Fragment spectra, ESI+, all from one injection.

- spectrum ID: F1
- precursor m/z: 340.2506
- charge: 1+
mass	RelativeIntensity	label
88.0758	999	C4H10NO+
105.0700	175	C8H9+
305.2159	51
95.0865	48	C7H11+
221.1575	40
89.0801	40
81.0709	34
109.1024	34
291.2016	33
93.0710	30
Call: Composition C19H34NO4+; not identified further. Retention time: 3.8 min.

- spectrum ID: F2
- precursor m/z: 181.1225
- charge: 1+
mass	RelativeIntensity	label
181.1224	999	C11H17O2+ precursor
135.1169	212	C10H15+ (CH2O2 lost)
113.9638	205
163.1119	187	C11H15O+ (H2O lost)
107.0856	96	C8H11+ (C3H6O2 lost)
131.9744	81
121.1012	64	C9H13+ (C2H4O2 lost)
95.0855	62	C7H11+ (C4H6O2 lost)
145.1013	49	C11H13+ (2 H2O lost)
159.9693	45
Call: Composition C11H17O2+; not identified further. May be an in-source fragment. Retention time: 3.8 min.

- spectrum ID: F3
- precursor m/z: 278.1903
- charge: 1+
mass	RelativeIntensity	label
278.1900	999	C20H24N+ precursor
233.1326	407	C18H17+ (C2H7N lost)
91.0543	314	C7H7+ (C13H17N lost)
239.0679	278
105.0699	269	C8H9+ (C12H15N lost)
117.0699	253	C9H9+ (C11H15N lost)
191.0855	145	C15H11+ (C5H13N lost)
234.1358	102
84.0809	77	C5H10N+ (C15H14 lost)
155.0857	77	C12H11+ (C8H13N lost)
Call: Composition C20H24N+; not identified further. Likely class: Dibenzocycloheptenes. Retention time: 3.9 min.

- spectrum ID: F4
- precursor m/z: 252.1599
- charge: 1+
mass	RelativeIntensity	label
138.0550	999	C7H8NO2+ (C7H14O lost)
112.0756	426	C6H10NO+ (C8H12O2 lost)
252.1634	378
81.0701	369	C6H9+ (C8H13NO3 lost)
86.0602	298	C4H8NO+ (C10H14O2 lost)
104.1071	289	C5H14NO+ (C9H8O2 lost)
135.0822	252
107.0855	237	C8H11+ (C6H11NO3 lost)
236.1653	236
113.0962	206	C7H13O+ (C7H9NO2 lost)
Call: C14H22NO3+; most likely C14H21NO3 as [M+H]+. No structure assigned. Retention time: 3.9 min.

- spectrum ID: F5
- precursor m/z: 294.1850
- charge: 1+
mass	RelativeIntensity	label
233.1326	999	C18H17+ (C2H7NO lost)
91.0543	546	C7H7+
117.0699	418	C9H9+ (C11H15NO lost)
105.0700	399	C8H9+ (C12H15NO lost)
294.1847	350	C20H24NO+ precursor
234.1358	258
191.0855	200	C15H11+ (C5H13NO lost)
155.0856	116	C12H11+ (C8H13NO lost)
218.1094	108	C17H14+•
205.1015	80	C16H13+ (C4H11NO lost)
Call: Composition C20H24NO+; not identified further. Likely class: Dibenzocycloheptenes. Retention time: 3.9 min.

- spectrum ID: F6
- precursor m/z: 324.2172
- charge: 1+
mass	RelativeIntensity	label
324.2169	999	C18H30NO4+ precursor
264.1957	280	C16H26NO2+ (C2H4O2 lost)
296.2217	205	C17H30NO3+ (CO lost)
122.0601	172	C7H8NO+
232.1695	102	C15H22NO+ (C3H8O3 lost)
292.1903	100	C17H26NO3+ (CH4O lost)
260.1648	81	C16H22NO2+ (C2H8O2 lost)
85.0657	68	C5H9O+
275.1998	67
119.0855	67	C9H11+
Call: Composition C18H30NO4+; not identified further. Retention time: 4.0 min.

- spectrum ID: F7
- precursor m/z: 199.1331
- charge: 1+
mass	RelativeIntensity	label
111.0441	999	C6H7O2+ (C5H12O lost)
181.1224	354	C11H17O2+ (H2O lost)
158.1542	309
163.1118	269	C11H15O+ (2 H2O lost)
135.1169	235	C10H15+ (CH2O2 + H2O lost)
128.9507	232
125.0598	184	C7H9O2+ (C4H10O lost)
145.1012	176	C11H13+ (3 H2O lost)
146.9614	152
107.0856	131	C8H11+ (C3H8O3 lost)
Call: C11H19O3+; most likely C11H18O3 as [M+H]+. No structure assigned. Retention time: 4.0 min.

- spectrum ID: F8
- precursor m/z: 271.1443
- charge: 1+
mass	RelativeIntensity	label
271.1442	999	C16H19N2O2+ precursor
226.1228	841	C15H16NO+ (CH3NO lost)
228.1255	447	C14H16N2O+•
243.1491	387	C15H19N2O+ (CO lost)
256.1205	274	C15H16N2O2+•
211.0991	176	C14H13NO+•
227.1264	159
257.1262	127
253.1334	119	C16H17N2O+ (H2O lost)
198.1307	114
Call: C16H19N2O2+; most likely C16H18N2O2 as [M+H]+. No structure assigned. Retention time: 4.0 min.

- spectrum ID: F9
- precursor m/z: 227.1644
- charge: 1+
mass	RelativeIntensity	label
81.0701	999	C6H9+ (C7H14O3 lost)
95.0855	803	C7H11+ (C6H12O3 lost)
93.0700	552	C7H9+ (C6H14O3 lost)
135.1168	447	C10H15+ (C3H8O3 lost)
159.1169	339	C12H15+ (CH8O3 lost)
109.1013	330	C8H13+ (C5H10O3 lost)
133.1013	285	C10H13+ (C3H10O3 lost)
175.1483	274
149.1327	269	C11H17+ (C2H6O3 lost)
83.0856	240	C6H11+ (C7H12O3 lost)
Call: Composition C13H23O3+; not identified further. Retention time: 4.1 min.

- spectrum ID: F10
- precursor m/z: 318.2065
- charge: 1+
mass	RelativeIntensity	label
318.2061	999	C19H28NO3+ precursor
300.1952	639	C19H26NO2+ (H2O lost)
136.0759	218	C8H10NO+ (C11H18O2 lost)
301.1985	146
257.1288	130
148.0759	128	C9H10NO+ (C10H18O2 lost)
96.0816	113	C6H10N+
163.1137	90
94.0662	83	C6H8N+
120.0822	71
Call: Composition C19H28NO3+; not identified further. Retention time: 4.1 min.

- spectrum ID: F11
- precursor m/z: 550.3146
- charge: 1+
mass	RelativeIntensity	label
184.0734	999	C5H15NO4P+
86.0966	119	C5H12N+
185.0769	65
124.9999	55	C2H6O4P+
104.1070	39
147.0443	39
550.3132	36	C26H49NO9P+ precursor
Call: Composition C26H49NO9P+; not identified further. Likely class: Glycerophospholipids. Retention time: 4.1 min.

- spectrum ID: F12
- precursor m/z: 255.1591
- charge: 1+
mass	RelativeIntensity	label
195.1380	999	C12H19O2+ (C2H4O2 lost)
196.1414	162
109.1013	156	C8H13+ (C6H10O4 lost)
139.0754	115	C8H11O2+ (C6H12O2 lost)
149.1326	105	C11H17+ (C3H6O4 lost)
151.1483	104	C11H19+ (C3H4O4 lost)
255.1588	100	C14H23O4+ precursor
167.1432	79	C11H19O+ (C3H4O3 lost)
137.0961	60	C9H13O+ (C5H10O3 lost)
95.0855	46	C7H11+ (C7H12O4 lost)
Call: C14H23O4+; most likely C14H22O4 as [M+H]+. No structure assigned. Retention time: 4.2 min.

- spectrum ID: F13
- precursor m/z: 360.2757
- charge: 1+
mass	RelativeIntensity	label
173.1175	999	C9H17O3+ (C10H21NO2 lost)
275.2002	826	C18H27O2+ (CH11NO3 lost)
107.0856	632	C8H11+
109.1012	526	C8H13+
93.0699	492	C7H9+
81.0701	463	C6H9+
125.0961	440	C8H13O+
155.1067	378	C9H15O2+
121.1012	373	C9H13+
195.1382	326	C12H19O2+ (C7H19NO3 lost)
Call: C19H38NO5+; most likely C19H34O5 as [M+NH4]+. No structure assigned. Likely class: Fatty Acyls. Retention time: 4.2 min.

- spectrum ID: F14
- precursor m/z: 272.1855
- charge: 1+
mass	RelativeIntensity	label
195.1381	999	C12H19O2+ (C2H7NO2 lost)
255.1590	551	C14H23O4+ (NH3 lost)
196.1416	156
256.1625	92
109.1012	73	C8H13+ (C6H13NO4 lost)
151.1483	59	C11H19+ (C3H7NO4 lost)
149.1326	50	C11H17+ (C3H9NO4 lost)
139.0754	49	C8H11O2+ (C6H15NO2 lost)
232.9319	39
167.1433	38
Call: C14H26NO4+; most likely C14H22O4 as [M+NH4]+. No structure assigned. Retention time: 4.2 min.
Candidates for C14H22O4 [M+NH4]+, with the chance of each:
  CCC1(C(C)C)OC(=O)C(=C(C)OC(C)=O)C1C: 0.17
  CC(C)(C)CC(C)(C)C1=CC(=O)OC1CC(=O)O: 0.06
  CCC1(CC)OC(=O)C(=C(C)OC(C)=O)C1(C)C: 0.05
  other: 0.72

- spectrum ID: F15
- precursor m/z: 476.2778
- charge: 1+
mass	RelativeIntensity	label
335.2579	999	C21H35O3+ (C2H8NO4P lost)
336.2613	263
81.0701	203	C6H9+
95.0856	187	C7H11+
93.0700	130	C7H9+
109.1012	84	C8H13+
105.0700	83	C8H9+
79.0545	71	C6H7+
107.0857	65	C8H11+
121.1012	65	C9H13+
Call: [M+H]+ of LPE 18:3, C23H42NO7P (rule-based lipid annotation). Retention time: 4.2 min.

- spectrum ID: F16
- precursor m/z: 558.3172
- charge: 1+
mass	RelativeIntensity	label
375.2512	999
499.2430	706	C23H41NaO8P+ (C3H9N lost)
146.9818	578	C2H5NaO4P+
177.0547	509	C10H9O3+
86.0965	399	C5H12N+
558.3161	253	C26H50NNaO8P+ precursor
178.0580	239
500.2471	232
376.2536	200
145.0305	124
Call: C26H50NNaO8P+; most likely C26H50NO8P as [M+Na]+. No structure assigned. Likely class: Glycerophospholipids. Retention time: 4.2 min.

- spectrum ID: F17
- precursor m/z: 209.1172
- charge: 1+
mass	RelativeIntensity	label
135.1168	999	C10H15+ (C2H2O3 lost)
163.1118	858	C11H15O+ (CH2O2 lost)
95.0856	846	C7H11+ (C5H6O3 lost)
93.0699	794	C7H9+ (C5H8O3 lost)
84.9598	730
145.1012	670	C11H13+ (CH2O2 + H2O lost)
107.0855	652	C8H11+ (C4H6O3 lost)
79.0544	425	C6H7+ (C6H10O3 lost)
81.0700	393	C6H9+ (C6H8O3 lost)
121.1011	240	C9H13+ (C3H4O3 lost)
Call: Composition C12H17O3+; not identified further. Retention time: 4.2 min.

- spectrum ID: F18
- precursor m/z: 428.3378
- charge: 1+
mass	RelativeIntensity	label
286.2372	999	C16H32NO3+ (C8H14O2 lost)
410.3266	317	C24H44NO4+ (H2O lost)
287.2404	237
254.2112	207	C15H28NO2+ (C9H18O3 lost)
198.1855	154	C12H24NO+
428.3380	153	C24H46NO5+ precursor
411.3295	120
200.2012	98	C12H26NO+
268.2265	83	C16H30NO2+ (C8H16O3 lost)
272.2263	71
Call: Best ion formula, uncertain: C24H46NO5+. Retention time: 4.2 min.

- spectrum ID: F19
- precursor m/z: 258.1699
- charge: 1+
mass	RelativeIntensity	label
227.1280	999	C12H19O4+ (CH5N lost)
163.1119	335	C11H15O+ (C2H9NO3 lost)
135.1169	178	C10H15+ (C3H9NO4 lost)
228.1313	175
145.1012	89	C11H13+ (C2H11NO4 lost)
181.1224	79	C11H17O2+ (C2H7NO2 lost)
241.1434	71	C13H21O4+ (NH3 lost)
95.0856	68	C7H11+ (C6H13NO4 lost)
164.1152	53
107.0856	41	C8H11+ (C5H13NO4 lost)
Call: C13H24NO4+; most likely C13H20O4 as [M+NH4]+. No structure assigned. Retention time: 4.2 min.

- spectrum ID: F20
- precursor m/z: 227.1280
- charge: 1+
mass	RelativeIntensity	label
227.1279	999	C12H19O4+ precursor
163.1118	943	C11H15O+ (CH2O2 + H2O lost)
135.1168	652	C10H15+ (C2H4O4 lost)
95.0856	323	C7H11+ (C5H8O4 lost)
145.1012	319	C11H13+ (CH6O4 lost)
93.0699	254	C7H9+ (C5H10O4 lost)
107.0856	234	C8H11+ (C4H8O4 lost)
81.0701	192	C6H9+ (C6H10O4 lost)
181.1223	166	C11H17O2+ (CH2O2 lost)
121.1012	153	C9H13+ (C3H6O4 lost)
Call: Composition C12H19O4+; not identified further. Retention time: 4.3 min.

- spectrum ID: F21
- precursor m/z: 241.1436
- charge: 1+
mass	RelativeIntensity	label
227.1280	999	C12H19O4+ (CH2 lost)
163.1118	804	C11H15O+ (C2H6O3 lost)
209.1171	654	C12H17O3+ (CH4O lost)
135.1170	470	C10H15+ (C3H6O4 lost)
145.1014	340	C11H13+ (C2H8O4 lost)
200.1100	286
95.0856	258	C7H11+ (C6H10O4 lost)
107.0857	233	C8H11+ (C5H10O4 lost)
93.0700	195	C7H9+ (C6H12O4 lost)
228.1312	189
Call: C13H21O4+; most likely C13H20O4 as [M+H]+. No structure assigned. Retention time: 4.3 min.

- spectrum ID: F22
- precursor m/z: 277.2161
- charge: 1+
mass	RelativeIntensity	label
137.0598	999	C8H9O2+ (C10H20 lost)
93.0699	642	C7H9+ (C11H20O2 lost)
121.1012	514	C9H13+ (C9H16O2 lost)
135.1168	474	C10H15+ (C8H14O2 lost)
107.0856	474	C8H11+ (C10H18O2 lost)
81.0701	470	C6H9+ (C12H20O2 lost)
95.0854	440	C7H11+ (C11H18O2 lost)
79.0545	371	C6H7+ (C12H22O2 lost)
277.2199	345
80.9480	275
Call: Composition C18H29O2+; not identified further. Likely class: Fatty Acyls. Retention time: 4.4 min.

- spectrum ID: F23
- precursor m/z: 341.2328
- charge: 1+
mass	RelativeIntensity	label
291.1950	999	C18H27O3+ (CH6O2 lost)
125.0961	716	C8H13O+
189.1122	647	C9H17O4+ (C10H16O lost)
97.1012	609	C7H13+
123.0805	601	C8H11O+
81.0700	386	C6H9+
273.1844	346	C18H25O2+ (CH8O3 lost)
137.0961	343	C9H13O+
111.0441	329	C6H7O2+
292.1984	224
Call: Composition C19H33O5+; not identified further. Retention time: 4.4 min.

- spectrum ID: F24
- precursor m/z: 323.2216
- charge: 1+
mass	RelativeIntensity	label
111.0442	999	C6H7O2+
137.0962	776	C9H13O+ (C10H18O3 lost)
291.1950	387	C18H27O3+ (CH4O lost)
273.1847	288	C18H25O2+ (CH6O2 lost)
81.0701	238	C6H9+
323.2214	225	C19H31O4+ precursor
97.1012	220	C7H13+
125.0961	204	C8H13O+ (C11H18O3 lost)
105.0700	149	C8H9+
95.0856	129	C7H11+
Call: Composition C19H31O4+; not identified further. Retention time: 4.4 min.

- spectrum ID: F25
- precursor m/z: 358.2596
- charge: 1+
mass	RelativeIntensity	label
291.1951	999	C18H27O3+ (CH9NO2 lost)
81.0701	445	C6H9+
125.0962	445	C8H13O+
273.1847	422	C18H25O2+ (CH11NO3 lost)
97.1013	386	C7H13+
137.0963	350	C9H13O+
189.1122	342	C9H17O4+ (C10H19NO lost)
111.0441	311	C6H7O2+
292.1984	279
123.0805	250	C8H11O+
Call: C19H36NO5+; most likely C19H32O5 as [M+NH4]+. No structure assigned. Retention time: 4.4 min.

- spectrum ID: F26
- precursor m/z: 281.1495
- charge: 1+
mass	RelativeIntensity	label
140.0706	999	C7H10NO2+ (C7H11NO2 lost)
150.0551	941	C8H8NO2+ (C6H13NO2 lost)
263.1390	241	C14H19N2O3+ (H2O lost)
151.0604	115
141.0757	82
123.0441	76	C7H7O2+ (C7H14N2O2 lost)
281.1530	72	C14H21N2O4+ precursor
95.0503	70	C6H7O+ (C8H14N2O3 lost)
138.0567	62
122.0613	46
Call: C14H21N2O4+; most likely C14H20N2O4 as [M+H]+. No structure assigned. Retention time: 4.4 min.

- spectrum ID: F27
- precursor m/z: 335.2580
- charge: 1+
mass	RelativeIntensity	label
335.2573	999	C21H35O3+ precursor
81.0701	846	C6H9+
95.0856	829	C7H11+
93.0700	474	C7H9+
109.1013	430	C8H13+
121.1013	399	C9H13+
107.0856	380	C8H11+
79.0544	321	C6H7+
135.1169	273	C10H15+
243.2107	242	C18H27+ (C3H8O3 lost)
Call: Composition C21H35O3+; not identified further. Retention time: 4.5 min.

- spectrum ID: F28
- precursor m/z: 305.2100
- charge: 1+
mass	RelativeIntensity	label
289.1794	999	C18H25O3+ (CH4 lost)
159.0806	491	C11H11O+ (C8H18O2 lost)
107.0856	330	C8H11+ (C11H18O3 lost)
135.0806	319	C9H11O+ (C10H18O2 lost)
81.0701	318	C6H9+
271.1690	315	C18H23O2+ (CH6O lost)
305.2096	280	C19H29O3+ precursor
97.1013	262	C7H13+
125.0962	249	C8H13O+ (C11H16O2 lost)
79.0544	246	C6H7+
Call: Composition C19H29O3+; not identified further. Retention time: 4.5 min.

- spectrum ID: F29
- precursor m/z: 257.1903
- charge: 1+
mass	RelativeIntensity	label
121.1012	999	C9H13+ (C9H12O lost)
257.1899	940	C18H25O+ precursor
135.0804	550	C9H11O+ (C9H14 lost)
199.1483	409	C15H19+ (C3H6O lost)
145.1013	407	C11H13+ (C7H12O lost)
131.0857	306	C10H11+ (C8H14O lost)
173.1326	285	C13H17+ (C5H8O lost)
239.1797	263	C18H23+ (H2O lost)
107.0855	241	C8H11+ (C10H14O lost)
157.1011	240	C12H13+ (C6H12O lost)
Call: Composition C18H25O+; not identified further. Likely class: Prenol lipids. Retention time: 4.7 min.

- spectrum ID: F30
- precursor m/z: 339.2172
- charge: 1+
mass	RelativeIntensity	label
291.1952	999	C18H27O3+ (CH4O2 lost)
81.0701	668	C6H9+
125.0962	577	C8H13O+
97.1012	477	C7H13+
273.1844	435	C18H25O2+ (CH6O3 lost)
163.1119	355	C11H15O+ (C8H16O4 lost)
109.1012	354	C8H13+
107.0856	284	C8H11+
123.0804	270	C8H11O+
203.1277	258	C10H19O4+ (C9H12O lost)
Call: Composition C19H31O5+; not identified further. Retention time: 4.7 min.

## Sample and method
Organism: Zea mays
Mass spectrometer: Q-Exactive
Preparation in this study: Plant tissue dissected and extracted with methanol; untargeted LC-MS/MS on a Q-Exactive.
Run details: extract: methanol; material: corn plant tissue; treatment: untreated control
Title: Corn-Bacillus Interaction V
